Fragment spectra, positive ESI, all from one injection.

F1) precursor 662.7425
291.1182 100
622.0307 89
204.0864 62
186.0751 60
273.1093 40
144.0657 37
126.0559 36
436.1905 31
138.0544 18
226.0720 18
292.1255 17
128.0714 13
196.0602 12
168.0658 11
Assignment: Not annotated. Retention time: 62 s.

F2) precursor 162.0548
116.0491 100 C8H6N+
144.0439 66 C9H6NO+
162.0544 41 C9H8NO2+ (precursor)
89.0386 32 C7H5+
134.0594 17 C8H8NO+
107.0490 11 C7H7O+
117.0549 10
145.0459 7
133.0517 5
79.0541 4 C6H7+
91.0545 4 C7H7+
Assignment: The ion is C9H8NO2+. Estimated probability 1.00. Retention time: 142 s.

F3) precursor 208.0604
162.0547 100 C9H8NO2+
144.0443 34 C9H6NO+
134.0599 16 C8H8NO+
116.0494 15 C8H6N+
163.0582 8
148.0391 3
Assignment: The ion is C10H10NO4+. Estimated probability 1.00. Retention time: 140 s.

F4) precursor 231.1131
158.0961 100 C11H12N+
143.0724 39
168.0802 34 C12H10N+
130.0652 17 C9H8N+ indolylmethyl (quinolinium)
144.0786 15
156.0800 14 C11H10N+
146.0599 13 C9H8NO+
157.0884 12
154.0645 9 C11H8N+
159.0995 9
169.0860 7
118.0650 6 C8H8N+
167.0732 6
110.0727 4
Assignment: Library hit: Tetrahydroharman-3-carboxylic acid; C13H14N2O2; [M+H]+; CC1NC(C(=O)O)Cc2c1[nH]c1ccccc21. Retention time: 151 s.

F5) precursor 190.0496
162.0547 100 C9H8NO2+
144.0442 81 C9H6NO+
116.0495 65 C8H6N+
134.0594 39 C8H8NO+
92.0492 20
148.0388 14
89.0387 11 C7H5+
163.0582 10
115.0534 9
142.0668 9
170.0592 9
106.0654 8 C7H8N+
161.0491 8
107.0471 6
Assignment: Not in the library, but it fragments like 3-Cyano-7-hydroxycoumarin (N#Cc1cc2ccc(O)cc2oc1=O) offset by +2.0157 = +H2. That gives C10H7NO3 ([M+H]+). Treat the relationship as a lead only. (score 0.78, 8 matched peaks). Retention time: 143 s.

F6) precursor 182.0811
91.0542 100 C7H7+ benzyl/tropylium
136.0758 70 C8H10NO+ tyrosine immonium
119.0487 59 C8H7O+
123.0440 51
95.0492 36 C6H7O+ (piece *c1ccc(O)cc1)
107.0488 18 C7H7O+ hydroxybenzyl
148.0398 10
118.0654 9 C8H8N+
137.0787 7
147.0451 6 C9H7O2+
92.0580 6
123.0804 5
120.0525 5
103.0544 4 C8H7+
Assignment: C9H11NO3, seen as [M+H]+. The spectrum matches Tyrosine, c1cc(O)ccc1CC(N)C(=O)O (MSI level 2). Retention time: 24 s.

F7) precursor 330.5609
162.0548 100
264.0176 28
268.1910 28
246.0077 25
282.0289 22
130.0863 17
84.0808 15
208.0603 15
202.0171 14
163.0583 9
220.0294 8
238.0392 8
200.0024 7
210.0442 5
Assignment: Unassigned. Retention time: 145 s.

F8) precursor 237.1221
120.0803 100 C8H10N+
123.0789 15
166.0871 14 C9H12NO2+
144.0896 7
84.0807 7 C5H10N+
130.0857 6 C6H12NO2+
103.0551 5 C8H7+
119.0481 4 C8H7O+
148.1098 4
Assignment: Likely formula C12H16N2O3 ([M+H]+, ion C12H17N2O3+). Estimated probability 0.95. Retention time: 79 s.
Ranked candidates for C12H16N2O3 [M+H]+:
2-(ethylcarbamoylamino)-3-phenylpropanoic acid, CCNC(=O)NC(Cc1ccccc1)C(=O)O, p=0.14
Ala-phe, CC(N)C(=O)NC(Cc1ccccc1)C(=O)O, p=0.11
beta-Ala-Phe, NCCC(=O)NC(Cc1ccccc1)C(=O)O, p=0.05
something else, p=0.70

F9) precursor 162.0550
116.0493 100 C8H6N+
144.0450 85 C9H6NO+
162.0549 50 C9H8NO2+ (precursor)
89.0377 28 C7H5+
134.0600 19 C8H8NO+
117.0560 10
107.0490 9 C7H7O+
145.0473 8
146.0601 7
106.0648 7 C7H8N+
133.0521 6
79.0539 5 C6H7+
143.0359 4
90.0383 4
Assignment: The ion is C9H8NO2+. Estimated probability 1.00. Retention time: 140 s.

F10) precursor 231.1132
158.0959 100 C11H12N+
143.0726 47
168.0807 36 C12H10N+
130.0646 20 C9H8N+ indolylmethyl (quinolinium)
154.0648 16 C11H8N+
159.0982 16
157.0877 16
144.0791 16
156.0802 12 C11H10N+
146.0599 7 C9H8NO+
169.0855 6
110.0703 5
170.0961 5 C12H12N+
183.0913 4
Assignment: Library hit: Tetrahydroharman-3-carboxylic acid; C13H14N2O2; [M+H]+; CC1NC(C(=O)O)Cc2c1[nH]c1ccccc21. Retention time: 150 s.

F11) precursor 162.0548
116.0493 100 C8H6N+
144.0442 66 C9H6NO+
89.0388 40 C7H5+
162.0547 34 C9H8NO2+ (precursor)
134.0597 25 C8H8NO+
117.0536 10
107.0492 10 C7H7O+
145.0480 7
133.0520 5
106.0654 5 C7H8N+
91.0537 4 C7H7+
90.0393 4
79.0539 3
Assignment: The ion is C9H8NO2+. Likely class: Quinolines and derivatives. Estimated probability 1.00. Retention time: 143 s.

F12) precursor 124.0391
124.0393 100 C6H6NO2+ (precursor)
78.0340 76 C5H4N+
80.0496 58 C5H6N+
96.0443 23 C5H6NO+
79.0385 9
106.0289 5 C6H4NO+
81.0535 4
97.0477 4
Assignment: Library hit: nicotinic acid; C6H5NO2; [M+H]+; c1(C(=O)O)cccnc1. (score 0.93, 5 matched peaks). Retention time: 20 s.

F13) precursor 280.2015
235.1810 100 C14H23N2O+
280.2015 47 C15H26N3O2+ (precursor)
151.1229 36 C9H15N2+
236.1847 21
219.1844 13 C14H23N2+
232.1086 10
150.1144 8
152.1257 6
120.0790 6 C3H10N3O2+
84.0815 6 C5H10N+
233.1646 4 C14H21N2O+
149.1063 4
123.0795 4
187.0857 4
Assignment: The ion is C15H26N3O2+. Estimated probability 0.99. Retention time: 41 s.

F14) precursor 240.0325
164.0162 100 C8H6NOS+
240.0323 87 C10H10NO4S+ (precursor)
161.0477 71
176.0338 57 C9H6NO3+
133.0515 40
148.0381 24 C8H6NO2+
175.0235 11
162.0518 9
120.0443 9 C7H6NO+
177.0353 8
144.0451 8 C9H6NO+
123.0807 7
174.0554 7 C10H8NO2+
144.0816 7 C10H10N+
Assignment: Likely formula C10H9NO4S ([M+H]+, ion C10H10NO4S+). Estimated probability 0.96. Retention time: 152 s.
Ranked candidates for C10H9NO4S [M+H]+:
4-hydroxy-3-methylsulfonyl-1H-quinolin-2-one, CS(=O)(=O)c1c(O)c2ccccc2[nH]c1=O, p=0.46
something else, p=0.54

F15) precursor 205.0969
118.0651 100 C8H8N+ (piece *c1c[nH]c2ccccc12)
146.0593 92 C9H8NO+
144.0805 45 C10H10N+
142.0655 36 C10H8N+
132.0806 31 C9H10N+ (piece *Cc1c[nH]c2ccccc12)
143.0724 30
159.0901 22
170.0598 20 C11H8NO+
115.0543 18 C9H7+
117.0621 15
188.0706 14 C11H10NO2+
130.0656 11 C9H8N+ indolylmethyl (quinolinium)
119.0672 8
109.0622 7
Assignment: Putatively Tryptophan (C11H12N2O2, [M+H]+): NC(Cc1c[nH]c2ccccc12)C(=O)O. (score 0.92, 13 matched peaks). Retention time: 78 s.

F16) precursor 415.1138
162.0549 100 C9H8NO2+
208.0602 57 C10H10NO4+
163.0580 12
209.0635 7
190.0496 5 C10H8NO3+
Assignment: The ion is C20H19N2O8+. Estimated probability 0.98. Retention time: 142 s.

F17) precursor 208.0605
162.0548 100 C9H8NO2+
144.0445 29 C9H6NO+
116.0499 14 C8H6N+
134.0593 13 C8H8NO+
163.0583 9
145.0472 5
148.0395 4
Assignment: The ion is C10H10NO4+. Estimated probability 1.00. Retention time: 138 s.

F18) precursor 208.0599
162.0548 100 C9H8NO2+
144.0441 67 C9H6NO+
148.0380 12 C8H6NO2+
145.0470 10
116.0487 8 C8H6N+
163.0586 7
134.0616 5 C8H8NO+
106.0657 3
84.0819 3
107.0489 3
Assignment: Likely formula C10H9NO4 ([M+H]+, ion C10H10NO4+). Estimated probability 0.98. Retention time: 63 s.
Ranked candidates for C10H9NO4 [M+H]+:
2-(7-hydroxy-2-oxo-1,3-dihydroindol-3-yl)acetic acid, O=C(O)CC1C(=O)Nc2c(O)cccc21, p=0.14
2-(6-hydroxy-2-oxo-1,3-dihydroindol-3-yl)acetic acid, O=C(O)CC1C(=O)Nc2cc(O)ccc21, p=0.05
2-(5-hydroxy-2-oxo-1,3-dihydroindol-3-yl)acetic acid, O=C(O)CC1C(=O)Nc2ccc(O)cc21 (in silico), p=0.03
something else, p=0.78

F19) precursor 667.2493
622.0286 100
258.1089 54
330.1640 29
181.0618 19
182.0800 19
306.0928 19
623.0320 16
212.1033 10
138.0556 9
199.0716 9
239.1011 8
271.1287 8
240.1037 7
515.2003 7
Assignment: Unassigned. Retention time: 43 s.

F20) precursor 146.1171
84.0445 100 C4H6NO+
84.0806 59 C5H10N+
100.1115 35 C6H14N+
87.0449 18
85.0881 17
146.1169 8 C7H16NO2+ (precursor)
85.0473 6
113.0279 4
102.0547 4 C4H8NO2+
86.0954 3 C5H12N+
Assignment: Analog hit: a known compound | CC(O)CNC(C)C(=O)O | [M+H]+ | delta -1.9793 | +CH2 -O. Likely C7H15NO2, observed as [M+H]+. The link is tentative. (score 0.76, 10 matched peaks). Retention time: 16 s.

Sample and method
Source: Mus musculus
Instrument: maXis
Preparation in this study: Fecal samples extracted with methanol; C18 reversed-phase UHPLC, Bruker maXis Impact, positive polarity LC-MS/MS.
Extract: methanol
Material: feces
Method: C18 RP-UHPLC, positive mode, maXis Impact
Dataset: SEED Mouse Fecal
Tags: mouse, fecal, SEED
